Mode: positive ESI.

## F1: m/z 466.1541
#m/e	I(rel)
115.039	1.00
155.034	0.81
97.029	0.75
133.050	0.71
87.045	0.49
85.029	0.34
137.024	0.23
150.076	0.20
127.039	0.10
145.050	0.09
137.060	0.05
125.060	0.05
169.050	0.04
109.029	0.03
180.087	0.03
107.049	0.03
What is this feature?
Fragment formulas: 155.034 C7H7O4+, 133.050 C5H9O4+, 115.039 C5H7O3+, 97.029 C5H5O2+, 87.045 C4H7O2+, 85.029 C4H5O2+. Composition C18H28NO13+; not identified further. tR 1.5 min.

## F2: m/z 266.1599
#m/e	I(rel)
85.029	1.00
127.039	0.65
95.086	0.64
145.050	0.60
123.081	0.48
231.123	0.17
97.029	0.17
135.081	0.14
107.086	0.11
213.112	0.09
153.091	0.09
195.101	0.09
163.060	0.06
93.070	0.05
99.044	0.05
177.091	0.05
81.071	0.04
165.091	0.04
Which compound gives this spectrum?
Main product ions: 127.039 C6H7O3+, 95.086 C7H11+, 85.029 C4H5O2+. C11H24NO6+; most likely C11H20O6 as [M+NH4]+. No structure assigned. tR 1.5 min.

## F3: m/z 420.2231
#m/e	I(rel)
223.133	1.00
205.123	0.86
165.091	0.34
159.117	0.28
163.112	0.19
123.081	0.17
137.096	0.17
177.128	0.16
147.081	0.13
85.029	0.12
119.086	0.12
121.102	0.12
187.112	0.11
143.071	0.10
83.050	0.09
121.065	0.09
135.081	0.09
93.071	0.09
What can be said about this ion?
Main product ions: 223.133 C13H19O3+, 205.123 C13H17O2+, 165.091 C10H13O2+. Level 3: related to the [M+NH4]+ ion of a known compound, CC(=O)CCC1=C(C)C(OC2OC(CO)C(O)C(O)C2O)C(O)CC1(C)C, with +O -H2 (+13.9793 Da). So [M+NH4]+ of C19H30O9. The link is tentative. tR 1.5 min.

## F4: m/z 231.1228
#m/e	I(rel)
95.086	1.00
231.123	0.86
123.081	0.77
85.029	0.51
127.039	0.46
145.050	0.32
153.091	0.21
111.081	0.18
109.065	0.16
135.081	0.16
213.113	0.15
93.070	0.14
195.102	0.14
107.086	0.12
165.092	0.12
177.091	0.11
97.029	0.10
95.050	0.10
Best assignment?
Best ion formula, uncertain: C11H19O5+. Possibly an in-source product of F2. tR 1.6 min.

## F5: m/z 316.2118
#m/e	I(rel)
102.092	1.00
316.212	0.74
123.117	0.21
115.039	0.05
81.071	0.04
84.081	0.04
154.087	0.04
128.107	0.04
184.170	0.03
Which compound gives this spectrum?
Fragment formulas: 123.117 C9H15+, 115.039 C5H7O3+, 102.092 C5H12NO+, 81.071 C6H9+. C16H30NO5+; most likely C16H29NO5 as [M+H]+. No structure assigned. tR 1.7 min.
Candidates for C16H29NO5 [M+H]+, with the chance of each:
  COC(=O)CCC(=O)OCCN1C(C)(C)CC(O)CC1(C)C 0.11
  CC1(C)CC(OC(=O)CCCC(=O)O)CC(C)(C)N1CCO (in silico) 0.03
  COC(=O)CCC(=O)OC1CC(C)(C)N(CCO)C(C)(C)C1 (in silico) 0.03
  none of these 0.83

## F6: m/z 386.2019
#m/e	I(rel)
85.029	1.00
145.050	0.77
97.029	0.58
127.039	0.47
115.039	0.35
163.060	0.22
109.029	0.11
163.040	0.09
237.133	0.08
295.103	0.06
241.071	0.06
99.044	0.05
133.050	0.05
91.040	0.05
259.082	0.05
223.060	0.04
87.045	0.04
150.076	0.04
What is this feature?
Fragment formulas: 163.060 C6H11O5+, 145.050 C6H9O4+, 127.039 C6H7O3+, 115.039 C5H7O3+, 97.029 C5H5O2+, 85.029 C4H5O2+. C15H32NO10+; most likely C15H28O10 as [M+NH4]+. No structure assigned. tR 1.8 min.
Candidates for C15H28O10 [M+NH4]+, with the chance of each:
  CCCCOC1OC(COC2OCC(O)C(O)C2O)C(O)C(O)C1O (in silico) 0.07
  CCC(C)OC1OC(COC2OCC(O)C(O)C2O)C(O)C(O)C1O (in silico) 0.05
  CC(C)COC1OC(COC2OCC(O)C(O)C2O)C(O)C(O)C1O (in silico) 0.04
  none of these 0.84

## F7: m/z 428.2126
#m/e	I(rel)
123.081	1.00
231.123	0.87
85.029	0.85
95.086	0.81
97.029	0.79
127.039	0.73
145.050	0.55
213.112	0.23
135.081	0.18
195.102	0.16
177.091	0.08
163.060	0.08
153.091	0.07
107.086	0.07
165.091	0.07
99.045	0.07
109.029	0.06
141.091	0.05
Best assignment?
C17H34NO11+; most likely C17H30O11 as [M+NH4]+. No structure assigned. tR 1.8 min.

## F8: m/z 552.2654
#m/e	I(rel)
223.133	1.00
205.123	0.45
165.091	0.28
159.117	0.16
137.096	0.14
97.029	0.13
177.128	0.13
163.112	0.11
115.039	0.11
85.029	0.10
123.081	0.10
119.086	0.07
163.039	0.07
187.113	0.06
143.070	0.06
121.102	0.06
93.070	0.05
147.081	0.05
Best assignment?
Main product ions: 223.133 C13H19O3+, 205.123 C13H17O2+, 165.091 C10H13O2+. C24H42NO13+; most likely C24H38O13 as [M+NH4]+. No structure assigned. tR 1.9 min.

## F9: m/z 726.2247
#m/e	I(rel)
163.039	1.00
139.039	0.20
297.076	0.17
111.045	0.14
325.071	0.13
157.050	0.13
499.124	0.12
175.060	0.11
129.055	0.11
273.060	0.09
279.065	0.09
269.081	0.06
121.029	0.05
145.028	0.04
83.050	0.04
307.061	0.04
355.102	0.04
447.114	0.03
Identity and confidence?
Peaks explained: 297.076 C17H13O5+, 163.039 C9H7O3+, 139.039 C7H7O3+. C32H40NO18+; most likely C32H36O18 as [M+NH4]+. No structure assigned. tR 2.1 min.
Candidates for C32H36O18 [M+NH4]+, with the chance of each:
  O=C(OC1CC(O)(C(=O)O)CC(O)C1O)C1C(C(=O)OC2CC(O)(C(=O)O)CC(O)C2O)C(c2ccc(O)c(O)c2)C1c1ccc(O)c(O)c1 0.17
  none of these 0.83

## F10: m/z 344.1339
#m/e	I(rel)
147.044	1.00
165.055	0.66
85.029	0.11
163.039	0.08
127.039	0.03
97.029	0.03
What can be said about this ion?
C15H22NO8+; most likely C15H18O8 as [M+NH4]+. No structure assigned. tR 2.1 min.
Candidates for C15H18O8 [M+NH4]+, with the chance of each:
  O=C(O)C=Cc1ccc(OC2OC(CO)C(O)C(O)C2O)cc1 0.30
  Coumaroyl Hexoside, O=C(C=Cc1ccc(O)cc1)OC1OC(CO)C(O)C(O)C1O 0.08
  O=C(O)C=Cc1ccccc1OC1OC(CO)C(O)C(O)C1O 0.05
  none of these 0.57

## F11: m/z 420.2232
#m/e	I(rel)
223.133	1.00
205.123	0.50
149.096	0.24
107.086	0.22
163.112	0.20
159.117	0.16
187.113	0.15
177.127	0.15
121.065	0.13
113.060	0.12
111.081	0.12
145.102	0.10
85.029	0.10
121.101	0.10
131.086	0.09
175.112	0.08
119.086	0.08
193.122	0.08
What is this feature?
Assigned ions: 223.133 C13H19O3+, 205.123 C13H17O2+, 163.112 C11H15O+, 159.117 C12H15+, 149.096 C10H13O+, 107.086 C8H11+. C19H34NO9+; most likely C19H30O9 as [M+NH4]+. No structure assigned. tR 2.3 min.
Candidates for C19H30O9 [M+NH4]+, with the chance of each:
  CC(=O)C=CC12OC1(C)CC(OC1OC(CO)C(O)C(O)C1O)CC2(C)CO (in silico) 0.12
  Spionoside B, CC(C=CC1(O)C2(C)COC1(C)CC(=O)C2)OC1OC(CO)C(O)C(O)C1O 0.06
  none of these 0.82

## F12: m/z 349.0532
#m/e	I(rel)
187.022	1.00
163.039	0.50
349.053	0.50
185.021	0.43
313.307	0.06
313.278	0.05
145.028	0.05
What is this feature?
C14H14NaO9+; most likely C14H14O9 as [M+Na]+. No structure assigned. tR 2.5 min.
Candidates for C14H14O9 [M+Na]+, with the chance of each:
  COC(=O)C(OC(=O)C=Cc1ccc(O)c(O)c1)C(O)C(=O)O 0.06
  O=C(O)CC(O)C(OC(=O)C=Cc1ccc(O)c(O)c1)C(=O)O (in silico) 0.04
  none of these 0.90

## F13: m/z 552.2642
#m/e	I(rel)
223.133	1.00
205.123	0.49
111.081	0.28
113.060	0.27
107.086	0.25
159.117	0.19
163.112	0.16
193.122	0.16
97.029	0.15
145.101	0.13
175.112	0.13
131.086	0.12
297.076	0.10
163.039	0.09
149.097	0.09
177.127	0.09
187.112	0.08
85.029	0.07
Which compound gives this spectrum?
Fragment formulas: 223.133 C13H19O3+, 205.123 C13H17O2+, 111.081 C7H11O+. C24H42NO13+; most likely C24H38O13 as [M+NH4]+. No structure assigned. tR 2.9 min.

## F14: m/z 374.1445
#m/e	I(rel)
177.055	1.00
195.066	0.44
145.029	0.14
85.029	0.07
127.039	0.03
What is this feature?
Peaks explained: 195.066 C10H11O4+, 177.055 C10H9O3+. C16H24NO9+; most likely C16H20O9 as [M+NH4]+. No structure assigned. tR 3.0 min.
Candidates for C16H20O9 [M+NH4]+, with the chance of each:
  COc1cc(C=CC(=O)O)ccc1OC1OC(CO)C(O)C(O)C1O 0.45
  Feruloyl Hexoside, COc1cc(C=CC(=O)OC2OC(CO)C(O)C(O)C2O)ccc1O 0.12
  COc1ccc(C=CC(=O)O)cc1OC1OC(CO)C(O)C(O)C1O 0.04
  none of these 0.39

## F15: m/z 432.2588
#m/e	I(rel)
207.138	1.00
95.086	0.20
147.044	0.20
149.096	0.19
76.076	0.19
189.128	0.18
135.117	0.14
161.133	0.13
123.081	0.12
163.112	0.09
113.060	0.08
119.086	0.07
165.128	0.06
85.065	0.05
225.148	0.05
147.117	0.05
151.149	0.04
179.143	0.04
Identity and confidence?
Assigned ions: 207.138 C13H19O2+, 95.086 C7H11+. C21H38NO8+; most likely C21H34O8 as [M+NH4]+. No structure assigned. tR 3.0 min.

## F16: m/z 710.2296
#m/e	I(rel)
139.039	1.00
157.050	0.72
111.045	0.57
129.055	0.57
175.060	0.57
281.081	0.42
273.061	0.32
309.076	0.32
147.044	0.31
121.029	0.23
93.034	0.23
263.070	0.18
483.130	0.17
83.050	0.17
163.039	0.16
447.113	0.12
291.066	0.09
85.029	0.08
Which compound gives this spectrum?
C32H40NO17+; most likely C32H36O17 as [M+NH4]+. No structure assigned. tR 3.0 min.

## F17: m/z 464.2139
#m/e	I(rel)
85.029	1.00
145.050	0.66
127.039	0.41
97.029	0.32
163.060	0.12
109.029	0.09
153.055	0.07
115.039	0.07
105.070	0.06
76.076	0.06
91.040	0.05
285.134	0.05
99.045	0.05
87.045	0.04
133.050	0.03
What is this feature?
Fragment formulas: 163.060 C6H11O5+, 145.050 C6H9O4+, 127.039 C6H7O3+, 109.029 C6H5O2+, 97.029 C5H5O2+, 85.029 C4H5O2+. Composition C20H34NO11+; not identified further. Class: Organooxygen compounds. tR 3.0 min.

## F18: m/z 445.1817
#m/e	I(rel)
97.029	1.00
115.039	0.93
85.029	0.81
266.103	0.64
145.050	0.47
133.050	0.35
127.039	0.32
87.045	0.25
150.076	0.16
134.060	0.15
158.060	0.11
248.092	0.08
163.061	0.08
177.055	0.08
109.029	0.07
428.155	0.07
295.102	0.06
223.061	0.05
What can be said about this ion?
C19H29N2O10+; most likely C19H25NO10 as [M+NH4]+. No structure assigned. tR 3.0 min.
Candidates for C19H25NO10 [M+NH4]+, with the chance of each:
  Vicianin, N#CC(OC1OC(COC2OCC(O)C(O)C2O)C(O)C(O)C1O)c1ccccc1 0.10
  none of these 0.90

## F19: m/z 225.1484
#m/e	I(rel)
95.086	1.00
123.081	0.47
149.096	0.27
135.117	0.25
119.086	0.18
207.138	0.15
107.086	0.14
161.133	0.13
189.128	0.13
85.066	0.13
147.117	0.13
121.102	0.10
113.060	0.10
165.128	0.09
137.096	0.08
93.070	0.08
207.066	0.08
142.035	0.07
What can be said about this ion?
Main product ions: 149.096 C10H13O+, 135.117 C10H15+, 123.081 C8H11O+, 95.086 C7H11+. Composition C13H21O3+; not identified further. tR 3.0 min.

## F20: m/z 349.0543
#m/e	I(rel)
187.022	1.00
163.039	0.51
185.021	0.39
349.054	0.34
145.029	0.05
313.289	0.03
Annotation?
Assigned ions: 187.022 C5H8NaO6+, 185.021 C9H6NaO3+, 163.039 C9H7O3+. C14H14NaO9+; most likely C14H14O9 as [M+Na]+. No structure assigned. tR 3.1 min.
Candidates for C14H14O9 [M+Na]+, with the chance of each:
  COC(=O)C(OC(=O)C=Cc1ccc(O)c(O)c1)C(O)C(=O)O 0.06
  O=C(O)CC(O)C(OC(=O)C=Cc1ccc(O)c(O)c1)C(=O)O (in silico) 0.04
  none of these 0.90

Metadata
Organism: Psychotria insularum
Instrument: Q Exactive
Preparation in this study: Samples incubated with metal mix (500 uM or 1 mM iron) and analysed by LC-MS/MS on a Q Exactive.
Material: leaf extract
Treatment: no metal added
Data set: 10142020 Fe binding compounds
Repository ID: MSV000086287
